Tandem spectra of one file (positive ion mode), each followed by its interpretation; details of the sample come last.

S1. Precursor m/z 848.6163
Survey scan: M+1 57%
strong (>30%): 184.0728 [C5H15NO4P+]
medium (5-30%): 848.6171 [precursor] 198.0883 [C6H17NO4P+] 124.9995 [C2H6O4P+] 86.0962 [C5H12N+]
Call: The ion is C49H87NO8P+. Likely class: Glycerophospholipids. Estimated probability 0.99. Retention time: 8.6 min. Energy setting: 32.

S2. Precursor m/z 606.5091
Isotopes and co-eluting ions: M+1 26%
strong (>30%): 495.2647 339.2889 [C21H39O3+] 285.2420 [C17H33O3+]
medium (5-30%): 551.3251 439.2019 327.0775 313.2733 [C19H37O3+] 95.0854 [C7H11+] 81.0699 [C6H9+] 57.0701 [C4H9+]
Call: diacylglycerol; DG 34:4; C37H64O5; [M+NH4]+. Only the total of carbons and double bonds is known. Retention time: 8.7 min. Energy setting: 32.

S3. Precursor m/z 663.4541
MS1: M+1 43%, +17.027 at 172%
strong (>30%): 663.4534 [precursor] 607.3898 [C38H56O4P+ (C4H8 lost)] 551.3269 [C34H48O4P+ (C8H16 lost)] 495.2641 [C30H40O4P+ (C12H24 lost)] 439.2020 [C26H32O4P+] 383.1396 [C22H24O4P+] 327.0773 [C18H16O4P+]
medium (5-30%): 251.0464 [C12H12O4P+] 57.0699 [C4H9+]
Call: The ion is C42H64O4P+. Likely class: Organic phosphoric acids and derivatives. Estimated probability 1.00. Retention time: 8.7 min. Energy setting: 32.

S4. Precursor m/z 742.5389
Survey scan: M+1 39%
strong (>30%): 601.5183 [C39H69O4+ (C2H8NO4P lost)] 184.0728 [C5H15NO4P+]
medium (5-30%): 602.5208 95.0854 [C7H11+] 93.0698 [C7H9+] 83.0853 [C6H11+] 81.0698 [C6H9+] 69.0697 [C5H9+] 67.0542 [C5H7+] 57.0700 [C4H9+]
Call: The ion is C41H77NO8P+. Likely class: Glycerophospholipids. Estimated probability 1.00. Retention time: 8.7 min. Energy setting: 32.

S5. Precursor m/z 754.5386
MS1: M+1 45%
strong (>30%): 613.5192 [C40H69O4+ (C2H8NO4P lost)]
medium (5-30%): 327.2889 [C20H39O3+] 119.0852 [C9H11+] 105.0697 [C8H9+] 95.0854 [C7H11+] 91.0541 [C7H7+] 81.0698 [C6H9+] 71.0854 [C5H11+] 67.0541 [C5H7+] 57.0700 [C4H9+]
Call: Level 3: PE 37:4 | C42H76NO8P | [M+H]+. Retention time: 8.7 min. Energy setting: 32.

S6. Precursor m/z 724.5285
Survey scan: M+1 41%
strong (>30%): 364.2605 361.2733 [C23H37O3+]
medium (5-30%): 724.5275 [precursor] 583.5091 [C39H67O3+ (C2H8NO4P lost)] 95.0854 [C7H11+] 93.0698 [C7H9+] 91.0541 [C7H7+] 81.0698 [C6H9+] 79.0541 [C6H7+] 67.0542 [C5H7+]
Call: [M+H]+ of PE O-36:5, C41H74NO7P. Estimated probability 0.98. Retention time: 8.7 min. Energy setting: 32.

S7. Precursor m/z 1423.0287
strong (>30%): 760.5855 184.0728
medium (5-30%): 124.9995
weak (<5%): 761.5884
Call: No annotation. Retention time: 8.7 min. Energy setting: 32.

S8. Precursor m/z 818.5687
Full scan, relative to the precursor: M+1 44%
strong (>30%): 677.5507 [C45H73O4+ (C2H8NO4P lost)] 184.0728 [C5H15NO4P+]
medium (5-30%): 124.9995 [C2H6O4P+] 95.0853 [C7H11+] 91.0541 [C7H7+] 86.0962 [C5H12N+] 81.0698 [C6H9+] 79.0541 [C6H7+] 69.0698 [C5H9+] 67.0541 [C5H7+]
Call: The ion is C47H81NO8P+. Likely class: Glycerophospholipids. Estimated probability 0.96. Retention time: 8.7 min. Energy setting: 32.

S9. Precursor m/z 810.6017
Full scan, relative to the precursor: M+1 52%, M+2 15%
strong (>30%): 184.0728 [C5H15NO4P+]
medium (5-30%): 810.6018 [precursor] 124.9996 [C2H6O4P+] 86.0963 [C5H12N+]
weak (<5%): 60.0808 [C3H10N+]
Call: Level 3: PC 38:4 | C46H84NO8P | [M+H]+. Retention time: 8.7 min. Energy setting: 32.

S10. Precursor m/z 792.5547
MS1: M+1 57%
strong (>30%): 651.5349 [C43H71O4+ (C2H8NO4P lost)]
medium (5-30%): 792.5549 [precursor] 652.5383 95.0853 [C7H11+] 91.0541 [C7H7+] 81.0698 [C6H9+] 79.0541 [C6H7+] 71.0854 [C5H11+] 67.0542 [C5H7+] 57.0700 [C4H9+]
Call: Lipid: PE 40:6 (C45H78NO8P, [M+H]+). Retention time: 8.7 min. Energy setting: 32.

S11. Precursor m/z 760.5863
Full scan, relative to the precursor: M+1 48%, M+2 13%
strong (>30%): 184.0728 [C5H15NO4P+]
medium (5-30%): 760.5858 [precursor] 124.9995 [C2H6O4P+] 86.0963 [C5H12N+]
weak (<5%): 60.0808 [C3H10N+]
Call: Level 3: PC 34:1 | C42H82NO8P | [M+H]+. Co-elutes with S7, which gives this ion as a fragment: possibly formed in the source. Retention time: 8.7 min. Energy setting: 32.

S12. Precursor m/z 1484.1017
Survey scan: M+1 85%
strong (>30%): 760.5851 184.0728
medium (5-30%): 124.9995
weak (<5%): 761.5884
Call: Unassigned. Retention time: 8.7 min. Energy setting: 32.

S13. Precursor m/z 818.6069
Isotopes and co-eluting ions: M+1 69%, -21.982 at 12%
strong (>30%): 184.0728 [C5H15NO4P+]
medium (5-30%): 818.6058 [precursor] 677.5507 124.9995 [C2H6O4P+] 86.0963 [C5H12N+]
weak (<5%): 60.0808 [C3H10N+]
Call: Lipid: PC O-40:7 (C48H84NO7P, [M+H]+). Only the total of carbons and double bonds is known. Retention time: 8.7 min. Energy setting: 32.

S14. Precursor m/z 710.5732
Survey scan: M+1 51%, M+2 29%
strong (>30%): 337.2736 [C21H37O3+] 95.0853 [C7H11+] 81.0698 [C6H9+] 67.0542 [C5H7+]
medium (5-30%): 693.5479 [C45H73O5+ (NH3 lost)] 413.3036 [C27H41O3+] 133.1010 [C10H13+] 93.0697 [C7H9+] 91.0543 [C7H7+] 79.0541 [C6H7+]
Call: [M+NH4]+ of DG 18:2_24:6, C45H72O5 (rule-based lipid annotation). Chain lengths come from the fragments; sn-positions and double-bond positions are open. Retention time: 8.7 min. Energy setting: 32.

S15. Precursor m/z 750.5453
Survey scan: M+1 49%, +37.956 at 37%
strong (>30%): 392.2917 390.2752 [C20H41NO4P+] 387.2892 [C25H39O3+] 361.2729 [C23H37O3+] 359.2574 [C23H35O3+] 184.0730 [C5H15NO4P+] 93.0698 [C7H9+] 91.0541 [C7H7+] 79.0542 [C6H7+] 67.0542 [C5H7+]
Call: The ion is C43H77NO7P+. Likely class: Glycerophospholipids. Estimated probability 1.00. Retention time: 8.8 min. Energy setting: 32.

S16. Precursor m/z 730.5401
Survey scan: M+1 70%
strong (>30%): 589.5186 [C38H69O4+ (C2H8NO4P lost)] 184.0729 [C5H15NO4P+]
medium (5-30%): 124.9996 [C2H6O4P+] 109.1010 [C8H13+] 95.0854 [C7H11+] 86.0963 [C5H12N+] 81.0699 [C6H9+] 71.0854 [C5H11+] 67.0542 [C5H7+] 57.0700 [C4H9+]
Call: The ion is C40H77NO8P+. Likely class: Glycerophospholipids. Estimated probability 1.00. Retention time: 8.8 min. Energy setting: 32.

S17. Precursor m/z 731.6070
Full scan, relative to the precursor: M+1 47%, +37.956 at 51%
strong (>30%): 184.0729 [C5H15NO4P+]
medium (5-30%): 731.6072 [precursor] 124.9996 [C2H6O4P+] 86.0963 [C5H12N+]
Call: Lipid: SM 36:1;O2 (C41H83N2O6P, [M+H]+). Retention time: 8.8 min. Energy setting: 32.

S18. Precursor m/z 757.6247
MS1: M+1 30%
strong (>30%): 184.0729 [C5H15NO4P+]
medium (5-30%): 757.6225 [precursor] 124.9995 [C2H6O4P+] 86.0963 [C5H12N+]
Call: Lipid: SM 38:2;O2 (C43H85N2O6P, [M+H]+). Sum composition; the individual chains are not resolved. Retention time: 8.8 min. Energy setting: 32.

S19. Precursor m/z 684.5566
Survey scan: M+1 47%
strong (>30%): 339.2891 [C21H39O3+]
medium (5-30%): 385.2737 [C25H37O3+] 311.2368 [C22H31O+] 95.0854 [C7H11+] 93.0698 [C7H9+] 83.0854 [C6H11+] 81.0698 [C6H9+] 69.0698 [C5H9+] 67.0542 [C5H7+] 55.0543 [C4H7+]
Call: Ion formula probably C43H74NO5+. Retention time: 8.8 min. Energy setting: 32.

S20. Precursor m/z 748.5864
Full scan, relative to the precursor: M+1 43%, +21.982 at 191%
strong (>30%): 184.0728 [C5H15NO4P+]
medium (5-30%): 748.5857 [precursor] 124.9995 [C2H6O4P+] 86.0963 [C5H12N+]
weak (<5%): 60.0808 [C3H10N+]
Call: phosphatidylcholine; PC 33:0; C41H82NO8P; [M+H]+. Only the total of carbons and double bonds is known. Retention time: 8.8 min. Energy setting: 32.

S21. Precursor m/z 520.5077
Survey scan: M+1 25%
strong (>30%): 520.5075 [precursor] 264.2682 [C18H34N+]
medium (5-30%): 502.4972 [C34H64NO+ (H2O lost)] 282.2789 [C18H36NO+] 252.2684 [C17H34N+] 82.0650 [C5H8N+]
Call: The ion is C34H66NO2+. Likely class: Sphingolipids. Estimated probability 1.00. Retention time: 8.8 min. Energy setting: 32.

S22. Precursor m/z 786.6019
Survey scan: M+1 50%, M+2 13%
strong (>30%): 184.0728 [C5H15NO4P+]
medium (5-30%): 786.6017 [precursor] 124.9996 [C2H6O4P+] 86.0963 [C5H12N+]
Call: Fragments are those of a phosphatidylcholine. Mass fits PC 36:2, C44H84NO8P, as [M+H]+. Retention time: 8.8 min. Energy setting: 32.

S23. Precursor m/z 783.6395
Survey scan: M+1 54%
strong (>30%): 184.0728 [C5H15NO4P+]
medium (5-30%): 783.6440 [precursor] 124.9995 [C2H6O4P+] 86.0963 [C5H12N+]
Call: [M+H]+ of SM 40:3;O2, C45H87N2O6P (rule-based lipid annotation). Retention time: 8.8 min. Energy setting: 32.

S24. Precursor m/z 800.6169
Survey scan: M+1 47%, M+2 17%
strong (>30%): 184.0728 [C5H15NO4P+]
medium (5-30%): 800.6168 [precursor] 124.9995 [C2H6O4P+] 86.0962 [C5H12N+]
weak (<5%): 60.0808 [C3H10N+]
Call: The ion is C45H87NO8P+. Likely class: Glycerophospholipids. Estimated probability 1.00. Retention time: 8.8 min. Energy setting: 32.

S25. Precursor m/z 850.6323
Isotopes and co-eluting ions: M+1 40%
strong (>30%): 850.6327 [precursor] 184.0728 [C5H15NO4P+]
medium (5-30%): 124.9995 [C2H6O4P+] 86.0963 [C5H12N+]
Call: The ion is C49H89NO8P+. Likely class: Glycerophospholipids. Estimated probability 0.98. Retention time: 8.8 min. Energy setting: 32.

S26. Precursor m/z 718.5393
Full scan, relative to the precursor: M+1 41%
strong (>30%): 577.5181 [C37H69O4+ (C2H8NO4P lost)]
medium (5-30%): 184.0728 [C5H15NO4P+] 109.1009 [C8H13+] 95.0853 [C7H11+] 83.0854 [C6H11+] 81.0698 [C6H9+] 71.0854 [C5H11+] 69.0698 [C5H9+] 67.0541 [C5H7+] 57.0700 [C4H9+]
Call: The ion is C39H77NO8P+. Likely class: Glycerophospholipids. Estimated probability 1.00. Retention time: 8.8 min. Energy setting: 32.

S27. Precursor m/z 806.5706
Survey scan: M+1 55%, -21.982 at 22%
strong (>30%): 665.5509 [C44H73O4+ (C2H8NO4P lost)] 184.0729 [C5H15NO4P+]
medium (5-30%): 806.5707 [precursor] 124.9996 [C2H6O4P+] 95.0854 [C7H11+] 91.0541 [C7H7+] 86.0963 [C5H12N+] 81.0698 [C6H9+] 67.0542 [C5H7+] 57.0700 [C4H9+]
Call: The ion is C46H81NO8P+. Likely class: Glycerophospholipids. Estimated probability 0.99. Retention time: 8.8 min. Energy setting: 32.

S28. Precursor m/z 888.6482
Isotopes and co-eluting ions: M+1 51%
strong (>30%): 888.6486 [precursor] 184.0728 [C5H15NO4P+]
medium (5-30%): 124.9995 [C2H6O4P+] 86.0963 [C5H12N+]
Call: Fragments are those of a phosphatidylcholine. Mass fits PC 44:7, C52H90NO8P, as [M+H]+. Retention time: 8.8 min. Energy setting: 32.

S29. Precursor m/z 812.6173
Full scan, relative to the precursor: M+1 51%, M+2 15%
strong (>30%): 184.0728 [C5H15NO4P+]
medium (5-30%): 812.6172 [precursor] 124.9995 [C2H6O4P+] 86.0963 [C5H12N+]
weak (<5%): 60.0808 [C3H10N+]
Call: Level 3: PC 38:3 | C46H86NO8P | [M+H]+. Sum composition; the individual chains are not resolved. Retention time: 8.8 min. Energy setting: 32.

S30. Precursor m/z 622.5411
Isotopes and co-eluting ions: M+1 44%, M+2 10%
strong (>30%): 587.5029 [C38H67O4+ (H2O + NH3 lost)] 337.2733 [C21H37O3+] 325.2734 [C20H37O3+]
medium (5-30%): 109.1010 [C8H13+] 95.0854 [C7H11+] 83.0854 [C6H11+] 81.0697 [C6H9+] 69.0698 [C5H9+] 67.0541 [C5H7+] 55.0543 [C4H7+]
Call: diacylglycerol; DG 17:1_18:2; C38H68O5; [M+NH4]+. Chain lengths come from the fragments; sn-positions and double-bond positions are open. Retention time: 8.8 min. Energy setting: 32.

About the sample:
Source: Mus musculus
Acquired on: Thermo Q Exactive HF hybrid Orbitrap
Run details: medium: standard chow diet; material: liver
Study: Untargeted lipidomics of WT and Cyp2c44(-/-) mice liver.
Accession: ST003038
